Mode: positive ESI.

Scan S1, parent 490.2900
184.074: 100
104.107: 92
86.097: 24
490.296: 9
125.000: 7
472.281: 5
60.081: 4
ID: Level 3: LPC 16:3 | C24H44NO7P | [M+H]+. Double-bond position and branching are not determined. Retention 5.3 min.
Peak assignments: 60.081 C3H10N+; 86.097 C5H12N+; 104.107 C5H14NO+; 125.000 C2H6O4P+; 184.074 C5H15NO4P+; 472.281 C24H43NO6P+ (H2O lost); 490.296 C24H45NO7P+ precursor

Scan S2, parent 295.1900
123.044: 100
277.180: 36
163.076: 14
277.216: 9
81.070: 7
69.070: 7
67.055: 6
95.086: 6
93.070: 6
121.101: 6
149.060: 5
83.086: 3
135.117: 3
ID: Composition C17H27O4+; not identified further. (p = 1.00). Retention 5.0 min.
Peak assignments: 67.055 C5H7+; 69.070 C5H9+; 81.070 C6H9+; 93.070 C7H9+; 95.086 C7H11+; 121.101 C9H13+; 123.044 C7H7O2+; 149.060 C9H9O2+; 163.076 C10H11O2+; 277.180 C17H25O3+ (H2O lost)

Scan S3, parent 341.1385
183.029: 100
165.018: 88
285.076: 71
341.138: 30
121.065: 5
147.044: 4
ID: Tentative: 8-Prenylnaringenin (C20H20O5, [M+H]+), C(C)(C)=CCc1c(O)cc(O)c2c1OC(c1ccc(O)cc1)CC2=O, or a close isomer. Retention 5.3 min.
Peak assignments: 121.065 C8H9O+; 147.044 C9H7O2+; 165.018 C8H5O4+; 183.029 C8H7O5+; 285.076 C16H13O5+ (C4H8 lost); 341.138 C20H21O5+ precursor

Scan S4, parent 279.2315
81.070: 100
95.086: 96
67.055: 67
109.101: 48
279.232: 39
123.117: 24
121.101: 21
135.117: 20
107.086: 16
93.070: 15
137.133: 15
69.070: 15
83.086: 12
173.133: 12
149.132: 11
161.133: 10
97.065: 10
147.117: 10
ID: Composition C18H31O2+; not identified further. (p = 1.00). Retention 4.8 min.
Peak assignments: 67.055 C5H7+; 69.070 C5H9+; 81.070 C6H9+; 83.086 C6H11+; 93.070 C7H9+; 95.086 C7H11+; 97.065 C6H9O+; 107.086 C8H11+; 109.101 C8H13+; 121.101 C9H13+; 123.117 C9H15+; 135.117 C10H15+; 137.133 C10H17+; 147.117 C11H15+; 149.132 C11H17+; 161.133 C12H17+; 279.232 C18H31O2+ precursor

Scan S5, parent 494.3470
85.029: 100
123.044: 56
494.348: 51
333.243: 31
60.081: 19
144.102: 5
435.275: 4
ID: Level 3: CAR 21:4;O2 | C28H47NO6 | [M+H]+. Retention 5.2 min.
Peak assignments: 60.081 C3H10N+; 85.029 C4H5O2+; 123.044 C7H7O2+; 144.102 C7H14NO2+; 333.243 C21H33O3+; 435.275 C25H39O6+ (C3H9N lost); 494.348 C28H48NO6+ precursor

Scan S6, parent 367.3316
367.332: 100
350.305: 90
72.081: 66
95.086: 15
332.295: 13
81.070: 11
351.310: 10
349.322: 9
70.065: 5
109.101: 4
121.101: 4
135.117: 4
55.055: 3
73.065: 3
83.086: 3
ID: Composition C22H43N2O2+; not identified further. (p = 0.99). Retention 4.8 min.
Peak assignments: 70.065 C4H8N+; 72.081 C4H10N+; 81.070 C6H9+; 95.086 C7H11+; 109.101 C8H13+; 121.101 C9H13+; 135.117 C10H15+; 332.295 C22H38NO+ (H2O + NH3 lost); 349.322 C22H41N2O+ (H2O lost); 350.305 C22H40NO2+ (NH3 lost); 367.332 C22H43N2O2+ precursor

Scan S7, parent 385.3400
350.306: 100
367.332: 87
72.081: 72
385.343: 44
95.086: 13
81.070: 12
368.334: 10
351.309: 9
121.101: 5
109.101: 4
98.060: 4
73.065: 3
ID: Likely formula C22H44N2O3 ([M+H]+, ion C22H45N2O3+). (p = 0.98). Retention 4.8 min.
Peak assignments: 72.081 C4H10N+; 81.070 C6H9+; 95.086 C7H11+; 109.101 C8H13+; 121.101 C9H13+; 350.306 C22H40NO2+ (H2O + NH3 lost); 367.332 C22H43N2O2+ (H2O lost); 385.343 C22H45N2O3+ precursor

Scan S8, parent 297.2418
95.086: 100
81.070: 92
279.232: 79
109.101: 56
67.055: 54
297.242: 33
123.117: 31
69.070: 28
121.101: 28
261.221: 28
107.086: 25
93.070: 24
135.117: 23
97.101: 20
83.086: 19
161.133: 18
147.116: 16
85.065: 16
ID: Composition C18H33O3+; not identified further. (p = 1.00). Retention 5.3 min.
Peak assignments: 67.055 C5H7+; 69.070 C5H9+; 81.070 C6H9+; 83.086 C6H11+; 85.065 C5H9O+; 93.070 C7H9+; 95.086 C7H11+; 97.101 C7H13+; 107.086 C8H11+; 109.101 C8H13+; 121.101 C9H13+; 123.117 C9H15+; 135.117 C10H15+; 147.116 C11H15+; 161.133 C12H17+; 261.221 C18H29O+ (2 H2O lost); 279.232 C18H31O2+ (H2O lost); 297.242 C18H33O3+ precursor

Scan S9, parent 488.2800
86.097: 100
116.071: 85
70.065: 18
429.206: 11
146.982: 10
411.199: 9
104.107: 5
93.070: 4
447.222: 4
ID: Composition C26H43NNaO4S+; not identified further. This ion alone may not settle the call. (p = 0.98). Retention 5.2 min.
Peak assignments: 70.065 C4H8N+; 86.097 C5H12N+; 104.107 C5H14NO+; 116.071 C5H10NO2+; 429.206 C23H34NaO4S+ (C3H9N lost)

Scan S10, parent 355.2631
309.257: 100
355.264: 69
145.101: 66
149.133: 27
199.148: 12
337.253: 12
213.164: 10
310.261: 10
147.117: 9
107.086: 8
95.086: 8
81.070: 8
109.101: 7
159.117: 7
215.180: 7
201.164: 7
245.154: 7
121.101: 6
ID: Composition C24H35O2+; not identified further. (p = 1.00). Retention 5.3 min.
Peak assignments: 81.070 C6H9+; 95.086 C7H11+; 107.086 C8H11+; 109.101 C8H13+; 121.101 C9H13+; 145.101 C11H13+; 147.117 C11H15+; 149.133 C11H17+; 159.117 C12H15+; 199.148 C15H19+; 201.164 C15H21+; 213.164 C16H21+; 215.180 C16H23+; 245.154 C16H21O2+; 309.257 C23H33+ (CH2O2 lost); 337.253 C24H33O+ (H2O lost); 355.264 C24H35O2+ precursor

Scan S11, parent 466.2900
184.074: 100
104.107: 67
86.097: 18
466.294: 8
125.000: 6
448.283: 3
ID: LPC 14:1, C22H44NO7P, [M+H]+; lysophosphatidylcholine by its class-specific fragments. Retention 5.2 min.
Peak assignments: 86.097 C5H12N+; 104.107 C5H14NO+; 125.000 C2H6O4P+; 184.074 C5H15NO4P+; 466.294 C22H45NO7P+ precursor

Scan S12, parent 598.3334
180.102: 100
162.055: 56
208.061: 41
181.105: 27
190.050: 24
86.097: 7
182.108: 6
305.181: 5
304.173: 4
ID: Unassigned. Retention 5.2 min.

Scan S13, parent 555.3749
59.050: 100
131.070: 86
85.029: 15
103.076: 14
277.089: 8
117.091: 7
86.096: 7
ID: Composition C27H55O11+; not identified further. (p = 0.96). Retention 4.9 min.
Peak assignments: 59.050 C3H7O+; 85.029 C4H5O2+; 103.076 C5H11O2+; 117.091 C6H13O2+; 131.070 C6H11O3+

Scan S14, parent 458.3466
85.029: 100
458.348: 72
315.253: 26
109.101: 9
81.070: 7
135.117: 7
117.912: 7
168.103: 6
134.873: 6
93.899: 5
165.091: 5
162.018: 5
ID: Composition C25H48NO6+; not identified further. (p = 1.00). Retention 5.4 min.
Peak assignments: 81.070 C6H9+; 85.029 C4H5O2+; 109.101 C8H13+; 135.117 C10H15+; 165.091 C10H13O2+; 168.103 C9H14NO2+; 315.253 C18H35O4+; 458.348 C25H48NO6+ precursor

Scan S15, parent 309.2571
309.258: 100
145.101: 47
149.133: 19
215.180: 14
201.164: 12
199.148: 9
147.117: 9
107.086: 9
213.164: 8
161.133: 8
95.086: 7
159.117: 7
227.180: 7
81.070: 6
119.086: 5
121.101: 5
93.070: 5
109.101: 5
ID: Composition C23H33+; not identified further. May be an in-source fragment. (p = 0.95). Retention 5.4 min.
Peak assignments: 81.070 C6H9+; 93.070 C7H9+; 95.086 C7H11+; 107.086 C8H11+; 109.101 C8H13+; 119.086 C9H11+; 121.101 C9H13+; 145.101 C11H13+; 147.117 C11H15+; 149.133 C11H17+; 159.117 C12H15+; 161.133 C12H17+; 199.148 C15H19+; 201.164 C15H21+; 213.164 C16H21+ (C7H12 lost); 215.180 C16H23+ (C7H10 lost); 227.180 C17H23+ (C6H10 lost); 309.258 C23H33+ precursor

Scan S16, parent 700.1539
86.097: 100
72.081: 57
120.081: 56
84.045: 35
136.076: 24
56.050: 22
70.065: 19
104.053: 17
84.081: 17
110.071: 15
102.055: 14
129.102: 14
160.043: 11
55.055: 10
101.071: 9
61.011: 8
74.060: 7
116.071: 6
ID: Best formula C21H37N3O19S2 as [M+H]+; not identified further. Retention 5.1 min.
Peak assignments: 55.055 C4H7+; 56.050 C3H6N+; 61.011 C2H5S+; 70.065 C4H8N+; 72.081 C4H10N+; 74.060 C3H8NO+; 84.045 C4H6NO+; 84.081 C5H10N+; 86.097 C5H12N+; 101.071 C4H9N2O+; 102.055 C4H8NO2+; 104.053 C4H10NS+; 110.071 C5H8N3+; 116.071 C5H10NO2+; 120.081 C8H10N+; 129.102 C6H13N2O+; 136.076 C8H10NO+; 160.043 C6H10NO2S+

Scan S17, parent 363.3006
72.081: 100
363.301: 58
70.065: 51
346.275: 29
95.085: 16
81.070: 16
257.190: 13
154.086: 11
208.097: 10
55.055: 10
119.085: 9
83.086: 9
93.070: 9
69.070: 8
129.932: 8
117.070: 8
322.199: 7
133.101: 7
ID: Composition C22H39N2O2+; not identified further. (p = 1.00). Retention 4.7 min.
Peak assignments: 55.055 C4H7+; 69.070 C5H9+; 70.065 C4H8N+; 72.081 C4H10N+; 81.070 C6H9+; 83.086 C6H11+; 93.070 C7H9+; 95.085 C7H11+; 117.070 C9H9+; 119.085 C9H11+; 133.101 C10H13+; 154.086 C8H12NO2+; 346.275 C22H36NO2+ (NH3 lost); 363.301 C22H39N2O2+ precursor

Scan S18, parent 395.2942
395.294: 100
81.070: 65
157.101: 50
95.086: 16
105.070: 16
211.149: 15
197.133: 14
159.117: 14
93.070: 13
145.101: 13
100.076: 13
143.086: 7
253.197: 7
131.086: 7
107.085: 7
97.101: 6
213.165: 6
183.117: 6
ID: Composition C27H39O2+; not identified further. (p = 0.99). Retention 5.0 min.
Peak assignments: 81.070 C6H9+; 93.070 C7H9+; 95.086 C7H11+; 97.101 C7H13+; 105.070 C8H9+; 107.085 C8H11+; 131.086 C10H11+; 143.086 C11H11+; 145.101 C11H13+; 157.101 C12H13+; 159.117 C12H15+; 183.117 C14H15+; 197.133 C15H17+; 211.149 C16H19+; 213.165 C16H21+; 395.294 C27H39O2+ precursor

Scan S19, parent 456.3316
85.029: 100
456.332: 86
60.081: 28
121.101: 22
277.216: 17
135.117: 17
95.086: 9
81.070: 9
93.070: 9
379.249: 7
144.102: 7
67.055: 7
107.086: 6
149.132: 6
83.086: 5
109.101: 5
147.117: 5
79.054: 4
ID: Level 3: CAR 18:2;O2 | C25H45NO6 | [M+H]+. Retention 5.1 min.
Peak assignments: 60.081 C3H10N+; 67.055 C5H7+; 79.054 C6H7+; 81.070 C6H9+; 83.086 C6H11+; 85.029 C4H5O2+; 93.070 C7H9+; 95.086 C7H11+; 107.086 C8H11+; 109.101 C8H13+; 121.101 C9H13+; 135.117 C10H15+; 144.102 C7H14NO2+; 147.117 C11H15+; 149.132 C11H17+; 277.216 C18H29O2+; 379.249 C22H35O5+ (C3H11NO lost); 456.332 C25H46NO6+ precursor

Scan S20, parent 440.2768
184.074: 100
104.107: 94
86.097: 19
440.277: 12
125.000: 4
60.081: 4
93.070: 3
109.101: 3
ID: Level 3: LPC 12:0 | C20H42NO7P | [M+H]+. Retention 5.0 min.
Peak assignments: 86.097 C5H12N+; 104.107 C5H14NO+; 125.000 C2H6O4P+; 184.074 C5H15NO4P+; 440.277 C20H43NO7P+ precursor

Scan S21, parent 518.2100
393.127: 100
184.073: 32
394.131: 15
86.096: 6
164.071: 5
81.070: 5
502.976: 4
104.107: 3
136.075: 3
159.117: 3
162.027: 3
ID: Unknown. Retention 4.9 min.

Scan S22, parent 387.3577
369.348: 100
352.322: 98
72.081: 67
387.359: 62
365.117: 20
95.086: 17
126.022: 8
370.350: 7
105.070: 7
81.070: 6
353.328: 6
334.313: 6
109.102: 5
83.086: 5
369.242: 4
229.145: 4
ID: Likely formula C22H46N2O3 ([M+H]+, ion C22H47N2O3+). (p = 0.99). Retention 5.2 min.
Peak assignments: 72.081 C4H10N+; 81.070 C6H9+; 83.086 C6H11+; 95.086 C7H11+; 105.070 C8H9+; 109.102 C8H13+; 352.322 C22H42NO2+ (H2O + NH3 lost); 369.348 C22H45N2O2+ (H2O lost); 387.359 C22H47N2O3+ precursor
Ranked candidates for C22H46N2O3 [M+H]+: CCCCCCCCC(O)C(O)CCCCCCCC(=O)NCCCCN (in silico), p=0.11; not listed, p=0.89

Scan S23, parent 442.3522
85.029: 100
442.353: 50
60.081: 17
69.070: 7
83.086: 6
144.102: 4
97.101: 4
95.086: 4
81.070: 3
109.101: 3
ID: Level 3: CAR 18:1;O | C25H47NO5 | [M+H]+. Retention 5.2 min.
Peak assignments: 60.081 C3H10N+; 69.070 C5H9+; 83.086 C6H11+; 85.029 C4H5O2+; 144.102 C7H14NO2+; 442.353 C25H48NO5+ precursor

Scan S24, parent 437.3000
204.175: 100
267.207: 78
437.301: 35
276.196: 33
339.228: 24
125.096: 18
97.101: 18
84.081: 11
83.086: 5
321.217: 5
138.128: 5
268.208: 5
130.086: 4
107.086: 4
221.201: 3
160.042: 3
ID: Composition C24H41N2O5+; not identified further. (p = 0.93). Retention 4.9 min.
Peak assignments: 83.086 C6H11+; 84.081 C5H10N+; 97.101 C7H13+; 125.096 C8H13O+; 130.086 C6H12NO2+; 138.128 C9H16N+; 204.175 C14H22N+; 267.207 C15H27N2O2+; 276.196 C17H26NO2+; 321.217 C18H29N2O3+; 339.228 C18H31N2O4+ (C6H10O lost); 437.301 C24H41N2O5+ precursor

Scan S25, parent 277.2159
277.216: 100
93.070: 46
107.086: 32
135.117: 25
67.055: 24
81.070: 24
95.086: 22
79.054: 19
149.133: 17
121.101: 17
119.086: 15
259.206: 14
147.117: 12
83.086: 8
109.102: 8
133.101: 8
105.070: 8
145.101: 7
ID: Composition C18H29O2+; not identified further. Likely class: Fatty Acyls. (p = 1.00). Retention 5.4 min.
Peak assignments: 67.055 C5H7+; 79.054 C6H7+; 81.070 C6H9+; 83.086 C6H11+; 93.070 C7H9+; 95.086 C7H11+; 105.070 C8H9+; 107.086 C8H11+; 109.102 C8H13+; 119.086 C9H11+; 121.101 C9H13+; 133.101 C10H13+; 135.117 C10H15+; 145.101 C11H13+; 147.117 C11H15+; 149.133 C11H17+; 259.206 C18H27O+ (H2O lost); 277.216 C18H29O2+ precursor

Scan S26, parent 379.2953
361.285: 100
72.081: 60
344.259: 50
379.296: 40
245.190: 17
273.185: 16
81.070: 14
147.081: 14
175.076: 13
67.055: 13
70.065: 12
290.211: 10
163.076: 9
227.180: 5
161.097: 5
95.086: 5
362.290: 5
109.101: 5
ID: Composition C22H39N2O3+; not identified further. (p = 1.00). Retention 4.7 min.
Peak assignments: 67.055 C5H7+; 70.065 C4H8N+; 72.081 C4H10N+; 81.070 C6H9+; 95.086 C7H11+; 109.101 C8H13+; 147.081 C10H11O+; 161.097 C11H13O+; 163.076 C10H11O2+; 175.076 C11H11O2+; 245.190 C17H25O+; 290.211 C18H28NO2+ (C4H11NO lost); 344.259 C22H34NO2+ (H2O + NH3 lost); 361.285 C22H37N2O2+ (H2O lost); 379.296 C22H39N2O3+ precursor

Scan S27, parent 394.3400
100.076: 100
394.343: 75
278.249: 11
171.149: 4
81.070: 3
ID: Likely formula C23H43N3O2 ([M+H]+, ion C23H44N3O2+). (p = 0.97). Retention 4.8 min.
Peak assignments: 100.076 C5H10NO+; 278.249 C18H32NO+; 394.343 C23H44N3O2+ precursor
Ranked candidates for C23H43N3O2 [M+H]+: CCCCCC=CCC=CCCCC(=O)NCCCCNCCCNC(C)=O (in silico), p=0.15; not listed, p=0.85

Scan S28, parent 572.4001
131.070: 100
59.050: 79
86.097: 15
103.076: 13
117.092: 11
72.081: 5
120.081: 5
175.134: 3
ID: Likely formula C27H54O11 ([M+NH4]+, ion C27H58NO11+). (p = 0.98). Retention 4.9 min.
Peak assignments: 59.050 C3H7O+; 103.076 C5H11O2+; 117.092 C6H13O2+; 131.070 C6H11O3+
Ranked candidates for C27H54O11 [M+NH4]+: CC(O)COC(C)COC(C)COC(C)COC(C)COC(C)COC(C)COC(C)COC(C)C(=O)O (in silico), p=0.10; CC(O)COC(C)COC(C)COC(C)C(=O)OC(C)COC(C)COC(C)COC(C)COC(C)CO, p=0.08; CC(O)COC(C)COC(C)COC(C)COC(C)COC(C)COC(C)COC(C)COCCC(=O)O, p=0.07; not listed, p=0.75

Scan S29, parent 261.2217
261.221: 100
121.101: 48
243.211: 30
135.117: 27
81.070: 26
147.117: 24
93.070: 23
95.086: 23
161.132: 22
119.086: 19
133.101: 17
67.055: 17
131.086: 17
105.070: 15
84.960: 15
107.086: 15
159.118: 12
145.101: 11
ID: Composition C18H29O+; not identified further. (p = 1.00). Retention 5.3 min.
Peak assignments: 67.055 C5H7+; 81.070 C6H9+; 93.070 C7H9+; 95.086 C7H11+; 105.070 C8H9+; 107.086 C8H11+; 119.086 C9H11+; 121.101 C9H13+; 131.086 C10H11+; 133.101 C10H13+; 135.117 C10H15+; 145.101 C11H13+; 147.117 C11H15+; 159.118 C12H15+; 161.132 C12H17+; 243.211 C18H27+ (H2O lost); 261.221 C18H29O+ precursor

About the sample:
Organism or sample type: Mus musculus
MS platform: Q Exactive
Study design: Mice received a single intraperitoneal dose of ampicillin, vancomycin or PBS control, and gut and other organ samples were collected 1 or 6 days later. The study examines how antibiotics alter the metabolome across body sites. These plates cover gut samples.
Material: colon
Method: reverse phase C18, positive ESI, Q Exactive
Extract: methanol-water (1:1)
Data set: ABX 3D Mouse Plates 1-16
MassIVE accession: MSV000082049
